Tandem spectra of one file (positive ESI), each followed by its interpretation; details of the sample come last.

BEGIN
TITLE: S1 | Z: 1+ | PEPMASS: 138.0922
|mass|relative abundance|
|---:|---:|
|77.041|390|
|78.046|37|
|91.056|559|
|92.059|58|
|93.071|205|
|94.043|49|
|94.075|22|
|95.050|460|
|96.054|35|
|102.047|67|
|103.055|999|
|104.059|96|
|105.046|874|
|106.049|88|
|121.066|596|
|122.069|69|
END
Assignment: Composition C8H12NO+; not identified further. Class: Benzene and substituted derivatives. Elutes at 21 s.
Peak assignments: 91.056 C7H7+ | 93.071 C7H9+ | 95.050 C6H7O+ | 103.055 C8H7+ | 121.066 C8H9O+

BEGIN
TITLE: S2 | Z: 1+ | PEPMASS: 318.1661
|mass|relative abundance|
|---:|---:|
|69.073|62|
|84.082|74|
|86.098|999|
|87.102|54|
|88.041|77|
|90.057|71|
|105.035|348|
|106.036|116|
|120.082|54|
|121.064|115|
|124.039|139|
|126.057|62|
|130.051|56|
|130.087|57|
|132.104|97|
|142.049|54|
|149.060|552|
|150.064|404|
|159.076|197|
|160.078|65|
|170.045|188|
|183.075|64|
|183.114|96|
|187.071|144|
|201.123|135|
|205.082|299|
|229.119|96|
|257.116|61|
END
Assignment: C13H24N3O6+; most likely C13H23N3O6 as [M+H]+. No structure assigned. Elutes at 26 s.
Peak assignments: 86.098 C5H12N+ | 105.035 C7H5O+ | 120.082 C8H10N+ | 121.064 C8H9O+ | 124.039 C6H6NO2+ | 130.051 C5H8NO3+ | 130.087 C6H12NO2+ | 142.049 C6H8NO3+ | 149.060 C9H9O2+ | 159.076 C6H11N2O3+ | 170.045 C7H8NO4+ | 183.114 C9H15N2O2+ | 187.071 C7H11N2O4+ | 201.123 C9H17N2O3+ | 205.082 C7H13N2O5+ | 229.119 C10H17N2O4+ | 257.116 C11H17N2O5+
Structure candidates for C13H23N3O6 [M+H]+, most likely first: 0.30 Ile-Asp-Ala, CCC(C)C(N)C(=O)NC(CC(=O)O)C(=O)NC(C)C(=O)O | 0.12 Leu-Asp-Ala, CC(C)CC(N)C(=O)NC(CC(=O)O)C(=O)NC(C)C(=O)O | 0.58 not listed

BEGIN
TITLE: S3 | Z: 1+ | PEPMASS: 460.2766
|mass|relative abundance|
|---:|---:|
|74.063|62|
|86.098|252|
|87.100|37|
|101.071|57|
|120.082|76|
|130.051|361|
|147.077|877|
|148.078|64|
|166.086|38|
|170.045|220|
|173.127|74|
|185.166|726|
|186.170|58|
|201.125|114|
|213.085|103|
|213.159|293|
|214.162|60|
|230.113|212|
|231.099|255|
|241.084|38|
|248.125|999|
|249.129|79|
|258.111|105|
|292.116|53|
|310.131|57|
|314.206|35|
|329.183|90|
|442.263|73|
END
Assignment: C20H38N5O7+; most likely C20H37N5O7 as [M+H]+. No structure assigned. Elutes at 35 s.
Peak assignments: 86.098 C5H12N+ | 101.071 C4H9N2O+ | 120.082 C8H10N+ | 130.051 C5H8NO3+ | 147.077 C5H11N2O3+ | 185.166 C10H21N2O+ | 201.125 C9H17N2O3+ | 213.085 C4H13N4O6+ | 230.113 C9H16N3O4+ | 231.099 C9H15N2O5+ | 248.125 C9H18N3O5+ | 292.116 C10H18N3O7+ | 329.183 C14H25N4O5+

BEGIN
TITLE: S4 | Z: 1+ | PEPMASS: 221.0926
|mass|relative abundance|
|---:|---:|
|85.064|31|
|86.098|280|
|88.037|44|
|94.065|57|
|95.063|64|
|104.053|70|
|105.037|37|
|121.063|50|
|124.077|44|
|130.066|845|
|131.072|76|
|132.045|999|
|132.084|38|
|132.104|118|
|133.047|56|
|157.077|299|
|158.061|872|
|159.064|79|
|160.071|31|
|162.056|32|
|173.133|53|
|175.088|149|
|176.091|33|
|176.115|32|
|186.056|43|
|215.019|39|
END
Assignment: C11H13N2O3+; most likely C11H12N2O3 as [M+H]+. No structure assigned. Class: Indoles and derivatives. Elutes at 35 s.
Peak assignments: 94.065 C6H8N+ | 124.077 C7H10NO+ | 130.066 C9H8N+ | 132.045 C8H6NO+ | 157.077 C10H9N2+ | 158.061 C10H8NO+ | 175.088 C10H11N2O+ | 186.056 C11H8NO2+
Structure candidates for C11H12N2O3 [M+H]+, most likely first: 0.39 Oxindolylalanine, NC(CC1C(=O)Nc2ccccc21)C(=O)O | 0.05 2-amino-3-(3-hydroxyindol-3-yl)propanoic acid, NC(CC1(O)C=Nc2ccccc21)C(=O)O | 0.04 2-(3-amino-2-oxo-3,4-dihydro-1H-quinolin-4-yl)acetic acid, NC1C(=O)Nc2ccccc2C1CC(=O)O | 0.03 NC1CC2(O)C(O)c3ccccc3N2C1=O (in silico) | 0.49 not listed

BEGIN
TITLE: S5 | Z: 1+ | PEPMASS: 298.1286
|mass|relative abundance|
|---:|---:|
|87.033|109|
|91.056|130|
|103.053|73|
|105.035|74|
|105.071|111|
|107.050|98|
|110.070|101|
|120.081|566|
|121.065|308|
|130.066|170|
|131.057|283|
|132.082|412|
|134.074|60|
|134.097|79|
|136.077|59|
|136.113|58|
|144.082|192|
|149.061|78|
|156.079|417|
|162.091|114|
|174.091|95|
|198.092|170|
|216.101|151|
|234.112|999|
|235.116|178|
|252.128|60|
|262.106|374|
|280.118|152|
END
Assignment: C14H20NO6+; most likely C14H19NO6 as [M+H]+. No structure assigned. Class: Carboxylic acids and derivatives. Elutes at 35 s.
Peak assignments: 105.071 C8H9+ | 107.050 C7H7O+ | 120.081 C8H10N+ | 121.065 C8H9O+ | 130.066 C9H8N+ | 132.082 C9H10N+ | 134.097 C9H12N+ | 136.077 C8H10NO+ | 136.113 C9H14N+ | 144.082 C10H10N+ | 149.061 C9H9O2+ | 162.091 C10H12NO+ | 174.091 C11H12NO+ | 198.092 C13H12NO+ | 216.101 C13H14NO2+ | 234.112 C13H16NO3+ | 280.118 C14H18NO5+
Structure candidates for C14H19NO6 [M+H]+, most likely first: 0.28 O=C(O)C(Cc1ccccc1)NCC1(O)OCC(O)C1O | 0.05 O=CC(NC(Cc1ccccc1)C(=O)O)C(O)C(O)CO (in silico) | 0.03 O=C(O)C(Cc1ccccc1)N=CC(O)C(O)C(O)CO (in silico) | 0.64 not listed

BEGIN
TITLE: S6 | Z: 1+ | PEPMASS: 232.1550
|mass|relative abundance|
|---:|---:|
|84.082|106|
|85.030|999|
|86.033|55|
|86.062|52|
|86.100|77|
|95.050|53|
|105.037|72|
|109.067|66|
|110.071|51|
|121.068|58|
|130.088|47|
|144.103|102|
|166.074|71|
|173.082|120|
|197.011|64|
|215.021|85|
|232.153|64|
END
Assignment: [M+H]+ of CAR 4:0, C11H21NO4 (rule-based lipid annotation). Elutes at 38 s.
Peak assignments: 84.082 C5H10N+ | 95.050 C6H7O+ | 144.103 C7H14NO2+ | 173.082 C8H13O4+ | 232.153 C11H22NO4+ (precursor)

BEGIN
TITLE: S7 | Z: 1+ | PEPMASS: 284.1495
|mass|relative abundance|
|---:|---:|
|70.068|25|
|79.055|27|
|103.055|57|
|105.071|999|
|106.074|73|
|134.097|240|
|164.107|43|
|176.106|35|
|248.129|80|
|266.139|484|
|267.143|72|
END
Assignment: C14H22NO5+; most likely C14H21NO5 as [M+H]+. No structure assigned. Elutes at 41 s.
Peak assignments: 103.055 C8H7+ | 105.071 C8H9+ | 134.097 C9H12N+ | 164.107 C10H14NO+ | 248.129 C14H18NO3+ | 266.139 C14H20NO4+
Structure candidates for C14H21NO5 [M+H]+, most likely first: 0.14 3,4,5,6-tetrahydroxy-2-(2-phenylethylamino)hexanal, O=CC(NCCc1ccccc1)C(O)C(O)C(O)CO | 0.05 OCC1OC(O)(CNCCc2ccccc2)C(O)C1O (in silico) | 0.05 OC1COC(O)(CNCCc2ccccc2)C(O)C1O (in silico) | 0.03 OCC1(O)OC(CNCCc2ccccc2)C(O)C1O | 0.73 not listed

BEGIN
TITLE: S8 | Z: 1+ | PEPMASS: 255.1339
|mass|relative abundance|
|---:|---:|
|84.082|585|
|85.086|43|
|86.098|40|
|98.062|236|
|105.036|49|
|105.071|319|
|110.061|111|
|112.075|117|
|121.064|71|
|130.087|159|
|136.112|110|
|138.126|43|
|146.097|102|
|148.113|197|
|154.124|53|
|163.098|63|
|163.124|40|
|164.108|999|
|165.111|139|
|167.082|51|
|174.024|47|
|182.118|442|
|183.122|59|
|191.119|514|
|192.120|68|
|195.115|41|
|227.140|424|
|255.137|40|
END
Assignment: Ion formula probably C12H19N2O4+. Elutes at 41 s.
Peak assignments: 84.082 C5H10N+ | 105.071 C8H9+ | 110.061 C6H8NO+ | 112.075 C6H10NO+ | 121.064 C8H9O+ | 130.087 C6H12NO2+ | 136.112 C9H14N+ | 146.097 C10H12N+ | 148.113 C10H14N+ | 154.124 C9H16NO+ | 163.098 C7H15O4+ | 163.124 C10H15N2+ | 164.108 C10H14NO+ | 167.082 C8H11N2O2+ | 182.118 C10H16NO2+ | 191.119 C11H15N2O+ | 227.140 C11H19N2O3+ | 255.137 C12H19N2O4+ (precursor)

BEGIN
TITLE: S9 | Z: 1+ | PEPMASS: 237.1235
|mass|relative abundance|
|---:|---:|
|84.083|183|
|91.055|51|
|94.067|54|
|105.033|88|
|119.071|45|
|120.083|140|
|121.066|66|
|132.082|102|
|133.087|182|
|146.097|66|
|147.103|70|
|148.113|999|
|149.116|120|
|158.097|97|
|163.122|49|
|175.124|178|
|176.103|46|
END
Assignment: Composition C12H17N2O3+; not identified further. Elutes at 45 s.
Peak assignments: 91.055 C7H7+ | 94.067 C6H8N+ | 119.071 C5H11O3+ | 121.066 C8H9O+ | 132.082 C9H10N+ | 146.097 C10H12N+ | 148.113 C10H14N+ | 158.097 C11H12N+ | 175.124 C11H15N2+

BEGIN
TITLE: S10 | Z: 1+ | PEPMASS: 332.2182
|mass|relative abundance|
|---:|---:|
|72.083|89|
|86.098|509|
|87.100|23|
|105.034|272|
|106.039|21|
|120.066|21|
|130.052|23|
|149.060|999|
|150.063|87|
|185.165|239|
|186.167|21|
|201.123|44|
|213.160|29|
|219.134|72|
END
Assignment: C15H30N3O5+; most likely C15H29N3O5 as [M+H]+. No structure assigned. Elutes at 48 s.
Peak assignments: 105.034 C7H5O+ | 149.060 C9H9O2+ | 185.165 C10H21N2O+ | 201.123 C9H17N2O3+ | 219.134 C9H19N2O4+

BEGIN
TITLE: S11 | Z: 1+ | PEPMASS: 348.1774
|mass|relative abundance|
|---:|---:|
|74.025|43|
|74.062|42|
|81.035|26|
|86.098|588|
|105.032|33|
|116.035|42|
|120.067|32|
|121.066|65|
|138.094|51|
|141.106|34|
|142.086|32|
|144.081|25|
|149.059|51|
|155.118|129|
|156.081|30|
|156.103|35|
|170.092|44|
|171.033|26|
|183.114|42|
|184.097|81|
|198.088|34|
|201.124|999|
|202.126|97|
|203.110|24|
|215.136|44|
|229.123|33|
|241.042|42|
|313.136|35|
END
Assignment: C14H26N3O7+; most likely C14H25N3O7 as [M+H]+. No structure assigned. Elutes at 49 s.
Peak assignments: 74.025 C2H4NO2+ | 86.098 C5H12N+ | 116.035 C4H6NO3+ | 121.066 C8H9O+ | 155.118 C8H15N2O+ | 170.092 C7H12N3O2+ | 183.114 C9H15N2O2+ | 184.097 C9H14NO3+ | 201.124 C9H17N2O3+
Structure candidates for C14H25N3O7 [M+H]+, most likely first: 0.19 Asp-Leu-Thr, CC(C)CC(NC(=O)C(N)CC(=O)O)C(=O)NC(C(=O)O)C(C)O | 0.13 Asp-Ile-Thr, CCC(C)C(NC(=O)C(N)CC(=O)O)C(=O)NC(C(=O)O)C(C)O | 0.68 not listed

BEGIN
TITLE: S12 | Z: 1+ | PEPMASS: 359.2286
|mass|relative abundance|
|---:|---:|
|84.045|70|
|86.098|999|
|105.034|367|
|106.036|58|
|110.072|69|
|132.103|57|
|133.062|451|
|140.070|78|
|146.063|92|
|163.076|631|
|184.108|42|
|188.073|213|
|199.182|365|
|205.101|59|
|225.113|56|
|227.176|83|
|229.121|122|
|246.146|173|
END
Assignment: C16H31N4O5+; most likely C16H30N4O5 as [M+H]+. No structure assigned. Class: Polypeptides. Elutes at 56 s.
Peak assignments: 84.045 C4H6NO+ | 86.098 C5H12N+ | 105.034 C7H5O+ | 110.072 C5H8N3+ | 132.103 C6H14NO2+ | 133.062 C4H9N2O3+ | 140.070 C7H10NO2+ | 163.076 C10H11O2+ | 184.108 C8H14N3O2+ | 199.182 C11H23N2O+ | 225.113 C12H17O4+ | 227.176 C12H23N2O2+ | 229.121 C13H15N3O+• | 246.146 C10H20N3O4+
Structure candidates for C16H30N4O5 [M+H]+, most likely first: 0.06 Ile-Leu-Asn, CCC(C)C(N)C(=O)NC(CC(C)C)C(=O)NC(CC(N)=O)C(=O)O | 0.06 Leu-Leu-Asn, CC(C)CC(N)C(=O)NC(CC(C)C)C(=O)NC(CC(N)=O)C(=O)O | 0.88 not listed

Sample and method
Sample origin: Homo sapiens
Instrument: maXis
Study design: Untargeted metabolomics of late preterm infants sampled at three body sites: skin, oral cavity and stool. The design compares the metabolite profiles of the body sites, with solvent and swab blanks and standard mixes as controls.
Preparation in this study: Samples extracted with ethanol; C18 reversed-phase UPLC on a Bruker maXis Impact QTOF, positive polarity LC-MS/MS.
This injection: clinical group: healthy late preterm infant; material: feces; method: C18 RP-UPLC maXis Impact positive mode
Keywords: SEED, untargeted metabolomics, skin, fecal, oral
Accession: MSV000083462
